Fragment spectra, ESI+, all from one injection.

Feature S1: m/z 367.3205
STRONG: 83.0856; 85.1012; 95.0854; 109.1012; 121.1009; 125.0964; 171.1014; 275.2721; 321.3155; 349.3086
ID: Composition C23H43O3+; not identified further. Retention 411 s.
Assigned peaks: m/z 83.0856 C6H11+; m/z 85.1012 C6H13+; m/z 95.0854 C7H11+; m/z 109.1012 C8H13+; m/z 121.1009 C9H13+; m/z 125.0964 C8H13O+; m/z 171.1014 C9H15O3+; m/z 275.2721 C20H35+ loss of C3H8O3; m/z 321.3155 C22H41O+ loss of CH2O2; m/z 349.3086 C23H41O2+ loss of H2O

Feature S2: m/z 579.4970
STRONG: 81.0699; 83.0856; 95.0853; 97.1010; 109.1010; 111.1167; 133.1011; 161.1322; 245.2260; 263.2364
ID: Best ion formula, uncertain: C36H67O5+. Retention 461 s.
Assigned peaks: m/z 81.0699 C6H9+; m/z 83.0856 C6H11+; m/z 95.0853 C7H11+; m/z 97.1010 C7H13+; m/z 109.1010 C8H13+; m/z 111.1167 C8H15+; m/z 133.1011 C10H13+; m/z 161.1322 C12H17+; m/z 245.2260 C18H29+; m/z 263.2364 C18H31O+

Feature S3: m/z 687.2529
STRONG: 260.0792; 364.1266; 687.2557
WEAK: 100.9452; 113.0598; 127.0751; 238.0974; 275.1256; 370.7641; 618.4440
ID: No confident match or formula. Retention 410 s.

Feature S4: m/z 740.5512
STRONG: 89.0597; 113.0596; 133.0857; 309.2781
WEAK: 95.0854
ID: Likely formula C38H74O12 ([M+NH4]+, ion C38H78NO12+). Retention 403 s.
Assigned peaks: m/z 89.0597 C4H9O2+; m/z 113.0596 C6H9O2+; m/z 133.0857 C6H13O3+; m/z 309.2781 C20H37O2+
Chance of each structure for C38H74O12 [M+NH4]+: CCCCCCCCC=CCCCCCCCC(=O)OCCOCCOCCOCCOCCOCCOCCOCCOCCOCCO (in silico): 22%; other: 78%

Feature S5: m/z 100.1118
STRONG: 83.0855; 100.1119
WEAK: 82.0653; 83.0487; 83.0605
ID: Composition C6H14N+; not identified further. Retention 434 s.
Assigned peaks: m/z 83.0855 C6H11+ loss of NH3; m/z 100.1119 C6H14N+ (precursor)

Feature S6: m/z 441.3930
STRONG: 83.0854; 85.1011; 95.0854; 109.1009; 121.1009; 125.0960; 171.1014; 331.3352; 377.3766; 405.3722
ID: Likely formula C27H52O4 ([M+H]+, ion C27H53O4+). Retention 458 s.
Assigned peaks: m/z 83.0854 C6H11+; m/z 85.1011 C6H13+; m/z 95.0854 C7H11+; m/z 109.1009 C8H13+; m/z 121.1009 C9H13+; m/z 125.0960 C8H13O+; m/z 171.1014 C9H15O3+; m/z 331.3352 C24H43+; m/z 377.3766 C26H49O+ loss of CH2O2 + H2O; m/z 405.3722 C27H49O2+ loss of 2 H2O

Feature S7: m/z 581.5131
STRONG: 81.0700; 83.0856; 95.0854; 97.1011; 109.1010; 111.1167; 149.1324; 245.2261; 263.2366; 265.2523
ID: Best ion formula, uncertain: C36H69O5+. Retention 473 s.
Assigned peaks: m/z 81.0700 C6H9+; m/z 83.0856 C6H11+; m/z 95.0854 C7H11+; m/z 97.1011 C7H13+; m/z 109.1010 C8H13+; m/z 111.1167 C8H15+; m/z 149.1324 C11H17+; m/z 245.2261 C18H29+; m/z 263.2366 C18H31O+; m/z 265.2523 C18H33O+

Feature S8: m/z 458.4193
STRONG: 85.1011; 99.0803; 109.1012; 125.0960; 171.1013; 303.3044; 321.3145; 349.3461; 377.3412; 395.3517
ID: Likely formula C27H52O4 ([M+NH4]+, ion C27H56NO4+). Retention 436 s.
Assigned peaks: m/z 85.1011 C6H13+; m/z 99.0803 C6H11O+; m/z 109.1012 C8H13+; m/z 125.0960 C8H13O+; m/z 171.1013 C9H15O3+; m/z 349.3461 C24H45O+; m/z 377.3412 C25H45O2+ loss of C2H11NO2; m/z 395.3517 C25H47O3+ loss of C2H9NO

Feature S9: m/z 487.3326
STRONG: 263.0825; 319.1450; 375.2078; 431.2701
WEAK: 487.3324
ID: Likely formula C30H47O3P ([M+H]+, ion C30H48O3P+). Retention 448 s.
Assigned peaks: m/z 263.0825 C14H16O3P+; m/z 319.1450 C18H24O3P+; m/z 375.2078 C22H32O3P+; m/z 431.2701 C26H40O3P+ loss of C4H8; m/z 487.3324 C30H48O3P+ (precursor)
Chance of each structure for C30H47O3P [M+H]+: CCP(=O)(Oc1ccc(C(C)(C)C)cc1C(C)(C)C)Oc1ccc(C(C)(C)C)cc1C(C)(C)C (in silico): 8%; bis(2,4-ditert-butyl-6-methylphenyl) hydrogen phosphite, Cc1cc(C(C)(C)C)cc(C(C)(C)C)c1OP(O)Oc1c(C)cc(C(C)(C)C)cc1C(C)(C)C: 6%; bis(2,4-ditert-butylphenyl) ethyl phosphite, CCOP(Oc1ccc(C(C)(C)C)cc1C(C)(C)C)Oc1ccc(C(C)(C)C)cc1C(C)(C)C: 4%; bis(2,6-ditert-butyl-4-methylphenyl) hydrogen phosphite, Cc1cc(C(C)(C)C)c(OP(O)Oc2c(C(C)(C)C)cc(C)cc2C(C)(C)C)c(C(C)(C)C)c1: 4%; other: 78%

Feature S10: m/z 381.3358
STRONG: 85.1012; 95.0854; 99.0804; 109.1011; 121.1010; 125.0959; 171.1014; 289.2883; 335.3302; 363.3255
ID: Composition C24H45O3+; not identified further. Retention 428 s.
Assigned peaks: m/z 85.1012 C6H13+; m/z 95.0854 C7H11+; m/z 99.0804 C6H11O+; m/z 109.1011 C8H13+; m/z 121.1010 C9H13+; m/z 125.0959 C8H13O+; m/z 171.1014 C9H15O3+; m/z 289.2883 C21H37+ loss of C3H8O3; m/z 335.3302 C23H43O+ loss of CH2O2; m/z 363.3255 C24H43O2+ loss of H2O

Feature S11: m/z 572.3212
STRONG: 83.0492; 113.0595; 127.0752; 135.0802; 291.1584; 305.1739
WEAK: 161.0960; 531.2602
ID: Likely formula C32H42O8 ([M+NH4]+, ion C32H46NO8+). Likely class: Benzene and substituted derivatives. Retention 360 s.
Assigned peaks: m/z 83.0492 C5H7O+; m/z 113.0595 C6H9O2+; m/z 127.0752 C7H11O2+; m/z 135.0802 C9H11O+; m/z 161.0960 C11H13O+; m/z 291.1584 C17H23O4+; m/z 305.1739 C18H25O4+

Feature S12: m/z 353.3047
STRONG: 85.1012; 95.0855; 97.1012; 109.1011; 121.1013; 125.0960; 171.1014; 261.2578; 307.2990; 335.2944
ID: Composition C22H41O3+; not identified further. Retention 398 s.
Assigned peaks: m/z 85.1012 C6H13+; m/z 95.0855 C7H11+; m/z 97.1012 C7H13+; m/z 109.1011 C8H13+; m/z 121.1013 C9H13+; m/z 125.0960 C8H13O+; m/z 171.1014 C9H15O3+; m/z 261.2578 C19H33+ loss of C3H8O3; m/z 307.2990 C21H39O+ loss of CH2O2; m/z 335.2944 C22H39O2+ loss of H2O

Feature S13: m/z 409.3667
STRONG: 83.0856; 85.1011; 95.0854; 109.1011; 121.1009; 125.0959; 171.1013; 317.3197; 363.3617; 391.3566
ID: Composition C26H49O3+; not identified further. Retention 451 s.
Assigned peaks: m/z 83.0856 C6H11+; m/z 85.1011 C6H13+; m/z 95.0854 C7H11+; m/z 109.1011 C8H13+; m/z 121.1009 C9H13+; m/z 125.0959 C8H13O+; m/z 171.1013 C9H15O3+; m/z 317.3197 C23H41+ loss of C3H8O3; m/z 363.3617 C25H47O+ loss of CH2O2; m/z 391.3566 C26H47O2+ loss of H2O

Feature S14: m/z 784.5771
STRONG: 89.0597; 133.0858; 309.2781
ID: Likely formula C40H78O13 ([M+NH4]+, ion C40H82NO13+). Retention 400 s.
Assigned peaks: m/z 89.0597 C4H9O2+; m/z 133.0858 C6H13O3+; m/z 309.2781 C20H37O2+
Chance of each structure for C40H78O13 [M+NH4]+: CCCCCCCCC=CCCCCCCCC(=O)OCCOCCOCCOCCOCCOCCOCCOCCOCCOCCOCCO (in silico): 20%; other: 80%

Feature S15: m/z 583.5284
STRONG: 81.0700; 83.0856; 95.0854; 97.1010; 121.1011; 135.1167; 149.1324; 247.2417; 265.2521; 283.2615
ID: Likely formula C36H70O5 ([M+H]+, ion C36H71O5+). Retention 490 s.
Assigned peaks: m/z 81.0700 C6H9+; m/z 83.0856 C6H11+; m/z 95.0854 C7H11+; m/z 97.1010 C7H13+; m/z 121.1011 C9H13+; m/z 135.1167 C10H15+; m/z 149.1324 C11H17+; m/z 247.2417 C18H31+; m/z 265.2521 C18H33O+
Chance of each structure for C36H70O5 [M+H]+: 12-(12-hydroxyoctadecanoyloxy)octadecanoic acid, CCCCCCC(O)CCCCCCCCCCC(=O)OC(CCCCCC)CCCCCCCCCCC(=O)O: 17%; 12-(7-hydroxyoctadecanoyloxy)octadecanoic acid, CCCCCCCCCCCC(O)CCCCCC(=O)OC(CCCCCC)CCCCCCCCCCC(=O)O: 5%; 8-hydroxyoctadecanoyl 8-hydroxyoctadecanoate, CCCCCCCCCCC(O)CCCCCCC(=O)OC(=O)CCCCCCC(O)CCCCCCCCCC: 3%; other: 75%

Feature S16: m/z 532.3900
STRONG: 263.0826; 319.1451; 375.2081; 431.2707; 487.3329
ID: Composition C32H55NO3P+; not identified further. Retention 449 s.
Assigned peaks: m/z 263.0826 C14H16O3P+; m/z 319.1451 C18H24O3P+; m/z 375.2081 C22H32O3P+; m/z 431.2707 C26H40O3P+; m/z 487.3329 C30H48O3P+ loss of C2H7N

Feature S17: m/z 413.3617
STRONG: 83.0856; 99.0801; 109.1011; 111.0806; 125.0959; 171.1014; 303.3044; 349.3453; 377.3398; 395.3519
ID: Likely formula C25H48O4 ([M+H]+, ion C25H49O4+). Retention 437 s.
Assigned peaks: m/z 83.0856 C6H11+; m/z 99.0801 C6H11O+; m/z 109.1011 C8H13+; m/z 111.0806 C7H11O+; m/z 125.0959 C8H13O+; m/z 171.1014 C9H15O3+; m/z 303.3044 C22H39+; m/z 349.3453 C24H45O+ loss of CH2O2 + H2O; m/z 377.3398 C25H45O2+ loss of 2 H2O; m/z 395.3519 C25H47O3+ loss of H2O

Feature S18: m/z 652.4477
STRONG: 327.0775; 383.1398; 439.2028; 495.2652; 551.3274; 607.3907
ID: No confident match or formula. Retention 485 s.

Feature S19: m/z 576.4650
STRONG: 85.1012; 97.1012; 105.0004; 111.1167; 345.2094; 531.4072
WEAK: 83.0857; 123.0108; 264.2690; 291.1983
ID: Likely formula C32H62O5S ([M+NH4]+, ion C32H66NO5S+). Retention 470 s.
Assigned peaks: m/z 83.0857 C6H11+; m/z 85.1012 C6H13+; m/z 97.1012 C7H13+; m/z 105.0004 C3H5O2S+; m/z 111.1167 C8H15+; m/z 123.0108 C3H7O3S+; m/z 264.2690 C18H34N+; m/z 291.1983 C15H31O3S+; m/z 531.4072 C30H59O5S+ loss of C2H7N

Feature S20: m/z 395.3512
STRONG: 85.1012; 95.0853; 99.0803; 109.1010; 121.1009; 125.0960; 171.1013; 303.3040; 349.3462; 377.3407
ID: Composition C25H47O3+; not identified further. Retention 436 s.
Assigned peaks: m/z 85.1012 C6H13+; m/z 95.0853 C7H11+; m/z 99.0803 C6H11O+; m/z 109.1010 C8H13+; m/z 121.1009 C9H13+; m/z 125.0960 C8H13O+; m/z 171.1013 C9H15O3+; m/z 303.3040 C22H39+ loss of C3H8O3; m/z 349.3462 C24H45O+ loss of CH2O2; m/z 377.3407 C25H45O2+ loss of H2O

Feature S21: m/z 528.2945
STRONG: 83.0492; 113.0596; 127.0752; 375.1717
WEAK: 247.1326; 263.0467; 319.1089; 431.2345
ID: Likely formula C30H38O7 ([M+NH4]+, ion C30H42NO7+). Retention 364 s.
Assigned peaks: m/z 83.0492 C5H7O+; m/z 113.0596 C6H9O2+; m/z 127.0752 C7H11O2+; m/z 247.1326 C15H19O3+

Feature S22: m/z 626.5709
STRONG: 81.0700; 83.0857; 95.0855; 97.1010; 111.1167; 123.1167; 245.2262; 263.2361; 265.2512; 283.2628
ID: Likely formula C38H72O5 ([M+NH4]+, ion C38H76NO5+). Retention 472 s.
Assigned peaks: m/z 81.0700 C6H9+; m/z 83.0857 C6H11+; m/z 95.0855 C7H11+; m/z 97.1010 C7H13+; m/z 111.1167 C8H15+; m/z 123.1167 C9H15+; m/z 245.2262 C18H29+; m/z 263.2361 C18H31O+; m/z 265.2512 C18H33O+; m/z 283.2628 C18H35O2+

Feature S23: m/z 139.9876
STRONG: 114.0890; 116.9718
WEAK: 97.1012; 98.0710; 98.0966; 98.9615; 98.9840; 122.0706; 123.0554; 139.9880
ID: No annotation. Retention 427 s.

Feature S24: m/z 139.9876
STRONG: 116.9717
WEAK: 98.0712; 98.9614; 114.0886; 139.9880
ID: No confident match or formula. Retention 434 s.

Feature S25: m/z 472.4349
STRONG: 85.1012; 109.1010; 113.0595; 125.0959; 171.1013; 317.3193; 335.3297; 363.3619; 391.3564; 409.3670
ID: Likely formula C28H54O4 ([M+NH4]+, ion C28H58NO4+). Retention 450 s.
Assigned peaks: m/z 85.1012 C6H13+; m/z 109.1010 C8H13+; m/z 113.0595 C6H9O2+; m/z 125.0959 C8H13O+; m/z 171.1013 C9H15O3+; m/z 363.3619 C25H47O+; m/z 391.3564 C26H47O2+ loss of C2H11NO2; m/z 409.3670 C26H49O3+ loss of C2H9NO

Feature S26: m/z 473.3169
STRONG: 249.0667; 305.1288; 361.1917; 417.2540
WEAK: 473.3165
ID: Likely formula C29H45O3P ([M+H]+, ion C29H46O3P+). Likely class: Benzene and substituted derivatives. Retention 439 s.
Assigned peaks: m/z 249.0667 C13H14O3P+; m/z 305.1288 C17H22O3P+; m/z 361.1917 C21H30O3P+; m/z 417.2540 C25H38O3P+ loss of C4H8; m/z 473.3165 C29H46O3P+ (precursor)
Chance of each structure for C29H45O3P [M+H]+: CC(C)(C)c1ccc(OP(C)(=O)Oc2ccc(C(C)(C)C)cc2C(C)(C)C)c(C(C)(C)C)c1: 25%; bis(2,4-ditert-butylphenyl) methyl phosphite, COP(Oc1ccc(C(C)(C)C)cc1C(C)(C)C)Oc1ccc(C(C)(C)C)cc1C(C)(C)C: 14%; Cc1cc(C(C)(C)C)c(OP(O)Oc2ccc(C(C)(C)C)cc2C(C)(C)C)c(C(C)(C)C)c1: 11%; other: 50%

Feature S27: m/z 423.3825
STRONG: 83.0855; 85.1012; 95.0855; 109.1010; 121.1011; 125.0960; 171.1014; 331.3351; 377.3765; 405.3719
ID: Composition C27H51O3+; not identified further. Retention 458 s.
Assigned peaks: m/z 83.0855 C6H11+; m/z 85.1012 C6H13+; m/z 95.0855 C7H11+; m/z 109.1010 C8H13+; m/z 121.1011 C9H13+; m/z 125.0960 C8H13O+; m/z 171.1014 C9H15O3+; m/z 331.3351 C24H43+ loss of C3H8O3; m/z 377.3765 C26H49O+ loss of CH2O2; m/z 405.3719 C27H49O2+ loss of H2O

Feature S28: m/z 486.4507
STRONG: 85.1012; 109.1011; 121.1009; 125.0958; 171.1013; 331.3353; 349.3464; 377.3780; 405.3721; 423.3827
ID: Likely formula C29H56O4 ([M+NH4]+, ion C29H60NO4+). Retention 458 s.
Assigned peaks: m/z 85.1012 C6H13+; m/z 109.1011 C8H13+; m/z 121.1009 C9H13+; m/z 125.0958 C8H13O+; m/z 171.1013 C9H15O3+; m/z 377.3780 C26H49O+; m/z 405.3721 C27H49O2+ loss of C2H11NO2; m/z 423.3827 C27H51O3+ loss of C2H9NO

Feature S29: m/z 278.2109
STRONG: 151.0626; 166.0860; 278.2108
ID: Best structure, with high confidence: 2-Ethylhexyl 4-(dimethylamino)benzoate, CCCCC(CC)COC(=O)c1ccc(N(C)C)cc1 (C17H27NO2, [M+H]+). Retention 379 s.
Assigned peaks: m/z 151.0626 C8H9NO2+•; m/z 166.0860 C9H12NO2+ from *OC(=O)c1ccc(N(C)C)cc1; m/z 278.2108 C17H28NO2+ (precursor)
Chance of each structure for C17H27NO2 [M+H]+: 2-Ethylhexyl 4-(dimethylamino)benzoate, CCCCC(CC)COC(=O)c1ccc(N(C)C)cc1: 93%; other: 7%

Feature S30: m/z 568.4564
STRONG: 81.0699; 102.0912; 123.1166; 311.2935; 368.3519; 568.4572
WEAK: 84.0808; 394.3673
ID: Composition C33H62NO6+; not identified further. Retention 391 s.
Assigned peaks: m/z 81.0699 C6H9+; m/z 84.0808 C5H10N+; m/z 102.0912 C5H12NO+; m/z 123.1166 C9H15+; m/z 311.2935 C20H39O2+; m/z 368.3519 C23H46NO2+; m/z 394.3673 C25H48NO2+; m/z 568.4572 C33H62NO6+ (precursor)

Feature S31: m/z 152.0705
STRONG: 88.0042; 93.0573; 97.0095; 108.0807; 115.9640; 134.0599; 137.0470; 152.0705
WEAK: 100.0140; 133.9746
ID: Composition C8H10NO2+; not identified further. May be an in-source fragment. Retention 383 s.
Assigned peaks: m/z 93.0573 C6H7N+•; m/z 108.0807 C7H10N+ loss of CO2; m/z 134.0599 C8H8NO+ loss of H2O; m/z 137.0470 C7H7NO2+•; m/z 152.0705 C8H10NO2+ (precursor)

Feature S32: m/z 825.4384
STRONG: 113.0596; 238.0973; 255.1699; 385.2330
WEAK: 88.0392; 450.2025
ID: Unassigned. Retention 386 s.

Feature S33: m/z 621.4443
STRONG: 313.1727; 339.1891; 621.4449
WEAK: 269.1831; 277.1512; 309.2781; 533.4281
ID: Not annotated. Retention 422 s.

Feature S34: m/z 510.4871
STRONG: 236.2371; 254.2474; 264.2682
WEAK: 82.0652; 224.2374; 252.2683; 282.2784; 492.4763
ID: [M+H]+ of Cer 32:1;O2, C32H63NO3 (rule-based lipid annotation). Only the total of carbons and double bonds is known. Retention 480 s.
Assigned peaks: m/z 82.0652 C5H8N+; m/z 224.2374 C15H30N+; m/z 236.2371 C16H30N+; m/z 252.2683 C17H34N+; m/z 254.2474 C16H32NO+; m/z 264.2682 C18H34N+; m/z 282.2784 C18H36NO+; m/z 492.4763 C32H62NO2+ loss of H2O

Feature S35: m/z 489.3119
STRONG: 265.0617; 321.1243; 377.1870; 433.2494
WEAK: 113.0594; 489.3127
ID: Likely formula C29H45O4P ([M+H]+, ion C29H46O4P+). Retention 445 s.
Assigned peaks: m/z 265.0617 C13H14O4P+; m/z 321.1243 C17H22O4P+; m/z 377.1870 C21H30O4P+; m/z 433.2494 C25H38O4P+ loss of C4H8; m/z 489.3127 C29H46O4P+ (precursor)
Chance of each structure for C29H45O4P [M+H]+: bis(2,4-ditert-butylphenyl) methyl phosphate, COP(=O)(Oc1ccc(C(C)(C)C)cc1C(C)(C)C)Oc1ccc(C(C)(C)C)cc1C(C)(C)C: 30%; Cc1cc(C(C)(C)C)c(OP(=O)(O)Oc2ccc(C(C)(C)C)cc2C(C)(C)C)c(C(C)(C)C)c1 (in silico): 8%; other: 62%

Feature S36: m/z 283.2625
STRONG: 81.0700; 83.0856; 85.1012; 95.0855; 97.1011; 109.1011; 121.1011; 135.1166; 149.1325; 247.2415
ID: Composition C18H35O2+; not identified further. Retention 408 s.
Assigned peaks: m/z 81.0700 C6H9+; m/z 83.0856 C6H11+; m/z 85.1012 C6H13+; m/z 95.0855 C7H11+; m/z 97.1011 C7H13+; m/z 109.1011 C8H13+; m/z 121.1011 C9H13+; m/z 135.1166 C10H15+; m/z 149.1325 C11H17+; m/z 247.2415 C18H31+ loss of 2 H2O

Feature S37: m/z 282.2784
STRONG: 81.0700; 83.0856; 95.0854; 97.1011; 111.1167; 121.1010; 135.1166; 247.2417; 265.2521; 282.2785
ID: Lipid FA 18:1 amide (C18H35NO, [M+H]+), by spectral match. The chain is known only by its carbons and double bonds. Retention 380 s.
Assigned peaks: m/z 81.0700 C6H9+; m/z 83.0856 C6H11+; m/z 95.0854 C7H11+; m/z 97.1011 C7H13+; m/z 111.1167 C8H15+; m/z 121.1010 C9H13+; m/z 135.1166 C10H15+; m/z 247.2417 C18H31+ loss of H2O + NH3; m/z 265.2521 C18H33O+ loss of NH3; m/z 282.2785 C18H36NO+ (precursor)

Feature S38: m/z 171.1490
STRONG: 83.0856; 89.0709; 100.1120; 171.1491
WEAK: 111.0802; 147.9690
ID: Likely formula C9H18N2O ([M+H]+, ion C9H19N2O+). Retention 417 s.
Assigned peaks: m/z 83.0856 C6H11+ loss of C3H8N2O; m/z 89.0709 C3H9N2O+ loss of C6H10; m/z 100.1120 C6H14N+ loss of C3H5NO; m/z 111.0802 C7H11O+ loss of C2H8N2; m/z 171.1491 C9H19N2O+ (precursor)
Chance of each structure for C9H18N2O [M+H]+: 1-Cyclohexyl-3-ethylurea, CCNC(=O)NC1CCCCC1: 24%; 2-amino-N-cyclohexylpropanamide, CC(N)C(=O)NC1CCCCC1: 7%; other: 69%

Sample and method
Organism or sample type: Homo sapiens
Mass spectrometer: Q Exactive
Study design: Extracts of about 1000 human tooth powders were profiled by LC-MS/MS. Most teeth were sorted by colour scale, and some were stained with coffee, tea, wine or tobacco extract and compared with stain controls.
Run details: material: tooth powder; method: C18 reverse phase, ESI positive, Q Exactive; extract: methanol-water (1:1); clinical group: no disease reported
Project: phase2 1000 teeth
MassIVE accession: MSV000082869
